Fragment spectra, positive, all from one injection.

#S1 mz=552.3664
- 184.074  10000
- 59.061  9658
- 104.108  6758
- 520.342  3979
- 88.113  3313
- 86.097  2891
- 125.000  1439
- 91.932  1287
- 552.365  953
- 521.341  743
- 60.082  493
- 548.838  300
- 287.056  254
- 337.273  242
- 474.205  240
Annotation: Fragment formulas: 520.342 C26H51NO7P+, 104.108 C5H14NO+, 88.113 C5H14N+, 86.097 C5H12N+. Ion formula C27H55NO8P+; adduct and structure open. Retention time: 177 s.

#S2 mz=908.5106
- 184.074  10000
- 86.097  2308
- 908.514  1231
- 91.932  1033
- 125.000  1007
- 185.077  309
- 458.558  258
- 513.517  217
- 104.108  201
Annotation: No confident match or formula. Retention time: 624 s.

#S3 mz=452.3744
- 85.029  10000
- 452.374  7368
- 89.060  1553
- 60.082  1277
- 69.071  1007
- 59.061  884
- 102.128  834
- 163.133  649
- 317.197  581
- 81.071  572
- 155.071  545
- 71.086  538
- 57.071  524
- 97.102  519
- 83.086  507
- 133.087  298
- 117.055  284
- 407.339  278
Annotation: Main product ions: 85.029 C4H5O2+, 69.071 C5H9+, 60.082 C3H10N+. Ion formula C27H50NO4+; adduct and structure open. Retention time: 256 s.

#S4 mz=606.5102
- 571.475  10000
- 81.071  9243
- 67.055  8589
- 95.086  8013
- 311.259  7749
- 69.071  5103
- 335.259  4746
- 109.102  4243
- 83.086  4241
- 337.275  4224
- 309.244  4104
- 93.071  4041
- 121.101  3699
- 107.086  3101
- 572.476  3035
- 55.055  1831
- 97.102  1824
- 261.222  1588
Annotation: Main product ions: 571.475 C37H63O4+, 95.086 C7H11+, 81.071 C6H9+, 67.055 C5H7+. Ion formula C37H68NO5+; adduct and structure open. Retention time: 758 s.

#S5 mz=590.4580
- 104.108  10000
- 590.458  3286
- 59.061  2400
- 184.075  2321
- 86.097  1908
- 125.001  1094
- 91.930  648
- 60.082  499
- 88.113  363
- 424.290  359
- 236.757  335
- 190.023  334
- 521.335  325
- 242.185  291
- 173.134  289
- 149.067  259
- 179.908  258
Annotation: Fragment formulas: 104.108 C5H14NO+, 86.097 C5H12N+. Ion formula C32H65NO6P+; adduct and structure open. Retention time: 461 s.

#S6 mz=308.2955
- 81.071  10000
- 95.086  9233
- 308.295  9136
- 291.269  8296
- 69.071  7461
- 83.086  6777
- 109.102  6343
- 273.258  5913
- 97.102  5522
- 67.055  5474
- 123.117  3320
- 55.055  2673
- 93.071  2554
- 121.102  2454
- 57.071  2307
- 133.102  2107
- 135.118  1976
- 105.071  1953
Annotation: Assigned ions: 95.086 C7H11+, 81.071 C6H9+. Ion formula C20H38NO+; adduct and structure open. Retention time: 305 s.

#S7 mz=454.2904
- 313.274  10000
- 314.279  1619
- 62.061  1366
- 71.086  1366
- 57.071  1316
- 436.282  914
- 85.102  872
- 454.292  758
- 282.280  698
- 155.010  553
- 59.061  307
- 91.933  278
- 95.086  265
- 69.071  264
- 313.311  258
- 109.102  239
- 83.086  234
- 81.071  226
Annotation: Assigned ions: 436.282 C21H43NO6P+, 313.274 C19H37O3+, 85.102 C6H13+, 71.086 C5H11+, 62.061 C2H8NO+, 57.071 C4H9+. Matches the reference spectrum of LPE 16:0: C21H44NO7P, ion [M+H]+. Retention time: 237 s.

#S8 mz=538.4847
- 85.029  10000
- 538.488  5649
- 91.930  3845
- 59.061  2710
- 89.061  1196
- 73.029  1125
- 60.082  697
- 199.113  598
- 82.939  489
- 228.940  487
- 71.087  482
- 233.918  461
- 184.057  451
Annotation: Assigned ions: 199.113 C14H15O+, 85.029 C4H5O2+, 73.029 C3H5O2+, 60.082 C3H10N+. Ion formula C33H64NO4+; adduct and structure open. Retention time: 609 s.

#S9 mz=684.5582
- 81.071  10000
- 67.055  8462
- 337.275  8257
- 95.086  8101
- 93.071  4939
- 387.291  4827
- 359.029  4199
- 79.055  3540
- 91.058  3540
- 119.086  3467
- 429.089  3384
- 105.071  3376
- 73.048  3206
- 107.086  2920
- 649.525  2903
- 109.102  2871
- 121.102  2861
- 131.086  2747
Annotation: Ion formula C43H74NO5+; adduct and structure open. Class: Glycerolipids. Retention time: 781 s.

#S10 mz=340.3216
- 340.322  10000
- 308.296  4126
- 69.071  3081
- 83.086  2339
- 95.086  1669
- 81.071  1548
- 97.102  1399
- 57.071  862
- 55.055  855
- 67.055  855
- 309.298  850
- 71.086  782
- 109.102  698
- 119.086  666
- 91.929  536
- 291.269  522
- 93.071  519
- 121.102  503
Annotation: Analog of FA 22:1; mass difference +0.9952, +N -CH. (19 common, 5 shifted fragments) Likely C21H41NO2, observed as [M+H]+. The link is tentative. Retention time: 305 s.

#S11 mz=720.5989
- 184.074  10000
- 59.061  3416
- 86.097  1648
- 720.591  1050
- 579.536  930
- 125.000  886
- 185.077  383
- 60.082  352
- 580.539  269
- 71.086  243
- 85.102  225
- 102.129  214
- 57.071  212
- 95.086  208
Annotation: Likely formula C40H82NO7P ([M+H]+, ion C40H83NO7P+). Retention time: 817 s.

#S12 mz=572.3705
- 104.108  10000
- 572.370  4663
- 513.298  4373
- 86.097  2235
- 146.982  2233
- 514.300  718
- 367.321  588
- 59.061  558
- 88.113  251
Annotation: Fragments: 513.298 C25H47NaO7P+, 104.108 C5H14NO+. Ion formula C28H56NNaO7P+; adduct and structure open. Retention time: 301 s.

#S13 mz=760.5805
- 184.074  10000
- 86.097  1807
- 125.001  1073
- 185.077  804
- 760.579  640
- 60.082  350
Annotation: Main product ions: 125.001 C2H6O4P+, 86.097 C5H12N+. Ion formula C42H83NO8P+; adduct and structure open. Class: Glycerophospholipids. Retention time: 728 s.

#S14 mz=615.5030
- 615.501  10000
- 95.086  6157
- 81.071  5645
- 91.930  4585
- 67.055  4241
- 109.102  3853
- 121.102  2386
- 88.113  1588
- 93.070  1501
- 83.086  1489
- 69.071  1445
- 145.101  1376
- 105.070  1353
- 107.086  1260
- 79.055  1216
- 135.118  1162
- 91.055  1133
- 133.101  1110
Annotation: Fragment formulas: 121.102 C9H13+, 109.102 C8H13+, 95.086 C7H11+, 93.070 C7H9+, 81.071 C6H9+, 67.055 C5H7+. Likely formula C39H66O5 ([M+H]+, ion C39H67O5+). Retention time: 764 s.

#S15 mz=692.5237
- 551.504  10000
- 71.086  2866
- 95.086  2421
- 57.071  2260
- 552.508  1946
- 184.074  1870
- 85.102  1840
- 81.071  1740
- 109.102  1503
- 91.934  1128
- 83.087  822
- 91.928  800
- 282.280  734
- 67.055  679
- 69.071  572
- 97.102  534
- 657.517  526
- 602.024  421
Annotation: Fragment formulas: 551.504 C35H67O4+, 95.086 C7H11+, 71.086 C5H11+. Ion formula C37H75NO8P+; adduct and structure open. Retention time: 782 s.

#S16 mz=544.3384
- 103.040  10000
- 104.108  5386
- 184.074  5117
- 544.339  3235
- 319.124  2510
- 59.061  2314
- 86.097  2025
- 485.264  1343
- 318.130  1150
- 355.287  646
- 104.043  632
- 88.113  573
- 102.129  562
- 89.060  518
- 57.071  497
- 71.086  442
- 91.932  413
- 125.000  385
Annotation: Lipid LPC 18:1 (C26H52NO7P, [M+Na]+); chains and positions are not fixed. This ion alone may not settle the call. Retention time: 275 s.

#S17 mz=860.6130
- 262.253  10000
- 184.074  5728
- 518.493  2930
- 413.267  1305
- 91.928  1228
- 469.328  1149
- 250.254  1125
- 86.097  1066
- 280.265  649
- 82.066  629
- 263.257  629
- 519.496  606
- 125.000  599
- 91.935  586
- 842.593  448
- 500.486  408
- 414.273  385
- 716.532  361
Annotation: Main product ions: 413.267 C19H42O7P+, 262.253 C18H32N+. Fragments are those of a phosphatidylcholine. Mass fits PC 42:7, C50H86NO8P, as [M+H]+. Sum composition; the individual chains are not resolved. Retention time: 619 s.

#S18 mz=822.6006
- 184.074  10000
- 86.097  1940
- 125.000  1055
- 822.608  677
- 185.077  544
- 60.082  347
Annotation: Ion formula C45H86NNaO8P+; adduct and structure open. Class: Glycerophospholipids. This ion alone may not settle the call. Retention time: 765 s.

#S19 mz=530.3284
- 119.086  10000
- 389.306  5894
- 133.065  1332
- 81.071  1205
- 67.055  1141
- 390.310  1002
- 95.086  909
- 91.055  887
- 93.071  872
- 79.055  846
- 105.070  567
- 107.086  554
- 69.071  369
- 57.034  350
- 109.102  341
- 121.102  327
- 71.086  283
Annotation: Fragments: 389.306 C25H41O3+, 133.065 C9H9O+, 119.086 C9H11+. Ion formula C27H49NO7P+; adduct and structure open. Retention time: 231 s.

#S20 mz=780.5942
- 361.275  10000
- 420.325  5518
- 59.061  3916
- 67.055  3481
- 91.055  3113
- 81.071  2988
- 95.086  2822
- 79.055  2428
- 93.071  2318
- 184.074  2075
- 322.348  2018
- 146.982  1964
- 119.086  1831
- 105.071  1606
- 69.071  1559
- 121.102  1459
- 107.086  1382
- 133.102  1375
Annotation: Peaks explained: 420.325 C22H47NO4P+, 361.275 C23H37O3+, 67.055 C5H7+. Ion formula C45H83NO7P+; adduct and structure open. Retention time: 832 s.

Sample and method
Species: Homo sapiens
MS platform: Q-Exactive
Preparation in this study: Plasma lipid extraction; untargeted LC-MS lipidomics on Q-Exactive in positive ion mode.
Material: plasma
Clinical group: normal control
Method: positive mode LC-MS, Q-Exactive
Data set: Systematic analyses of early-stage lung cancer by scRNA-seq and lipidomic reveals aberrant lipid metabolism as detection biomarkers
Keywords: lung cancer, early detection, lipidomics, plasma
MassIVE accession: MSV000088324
